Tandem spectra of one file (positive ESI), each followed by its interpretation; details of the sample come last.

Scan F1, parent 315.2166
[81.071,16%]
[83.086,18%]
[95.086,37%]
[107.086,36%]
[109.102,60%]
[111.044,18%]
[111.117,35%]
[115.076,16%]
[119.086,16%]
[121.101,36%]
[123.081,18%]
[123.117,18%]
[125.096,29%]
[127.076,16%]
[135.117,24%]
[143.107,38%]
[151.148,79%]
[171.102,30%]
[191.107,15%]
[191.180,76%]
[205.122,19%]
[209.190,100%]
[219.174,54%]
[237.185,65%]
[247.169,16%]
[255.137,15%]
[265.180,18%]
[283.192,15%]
C17H31O5+; most likely C17H30O5 as [M+H]+. No structure assigned. It comes off at 9.6 min.

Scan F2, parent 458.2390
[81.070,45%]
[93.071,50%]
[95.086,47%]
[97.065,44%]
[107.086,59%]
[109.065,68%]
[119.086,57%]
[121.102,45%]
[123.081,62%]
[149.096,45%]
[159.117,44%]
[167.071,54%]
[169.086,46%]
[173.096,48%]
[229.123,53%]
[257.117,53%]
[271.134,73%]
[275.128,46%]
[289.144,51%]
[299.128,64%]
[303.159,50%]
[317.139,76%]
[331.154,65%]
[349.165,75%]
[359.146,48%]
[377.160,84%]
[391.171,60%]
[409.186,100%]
Fragments: 409.186 C21H29O8+, 377.160 C20H25O7+, 349.165 C19H25O6+, 123.081 C8H11O+, 109.065 C7H9O+, 107.086 C8H11+. C22H36NO9+; most likely C22H32O9 as [M+NH4]+. No structure assigned. It comes off at 9.4 min.

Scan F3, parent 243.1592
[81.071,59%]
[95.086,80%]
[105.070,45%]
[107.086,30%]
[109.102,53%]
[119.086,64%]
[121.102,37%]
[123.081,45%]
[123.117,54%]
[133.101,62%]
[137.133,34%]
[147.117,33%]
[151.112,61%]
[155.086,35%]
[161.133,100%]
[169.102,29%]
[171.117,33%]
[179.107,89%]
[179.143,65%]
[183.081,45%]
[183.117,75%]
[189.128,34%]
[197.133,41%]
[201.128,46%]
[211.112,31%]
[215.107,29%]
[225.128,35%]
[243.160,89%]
Composition C13H23O4+; not identified further. It comes off at 9.6 min.

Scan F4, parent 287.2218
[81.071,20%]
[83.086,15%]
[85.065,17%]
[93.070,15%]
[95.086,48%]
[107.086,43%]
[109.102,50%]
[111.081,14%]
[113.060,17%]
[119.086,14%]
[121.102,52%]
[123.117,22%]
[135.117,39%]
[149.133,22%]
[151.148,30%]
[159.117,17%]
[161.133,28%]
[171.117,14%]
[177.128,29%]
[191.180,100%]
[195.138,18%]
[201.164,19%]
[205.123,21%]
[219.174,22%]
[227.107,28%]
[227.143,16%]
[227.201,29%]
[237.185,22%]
Fragments: 191.180 C14H23+, 121.102 C9H13+, 109.102 C8H13+. C16H31O4+; most likely C16H30O4 as [M+H]+. No structure assigned. It comes off at 9.7 min.

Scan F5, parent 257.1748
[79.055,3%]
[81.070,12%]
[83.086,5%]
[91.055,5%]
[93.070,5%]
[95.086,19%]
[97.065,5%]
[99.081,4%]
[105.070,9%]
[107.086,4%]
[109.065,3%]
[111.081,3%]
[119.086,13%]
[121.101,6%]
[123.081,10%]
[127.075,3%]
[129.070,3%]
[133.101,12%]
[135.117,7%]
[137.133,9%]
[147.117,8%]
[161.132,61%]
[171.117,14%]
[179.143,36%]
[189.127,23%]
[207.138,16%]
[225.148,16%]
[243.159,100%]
Fragments: 243.159 C13H23O4+, 189.127 C13H17O+, 179.143 C12H19O+, 161.132 C12H17+. Composition C14H25O4+; not identified further. It comes off at 9.6 min.

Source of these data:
Source given for the study: environmental samples
Mass spectrometer: Q Exactive
Extract: solid-phase extraction, PPL cartridge
Setting: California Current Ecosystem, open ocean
Material: seawater dissolved organic matter
Dataset: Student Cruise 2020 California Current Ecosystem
Keywords: DOM, Ocean, CCE
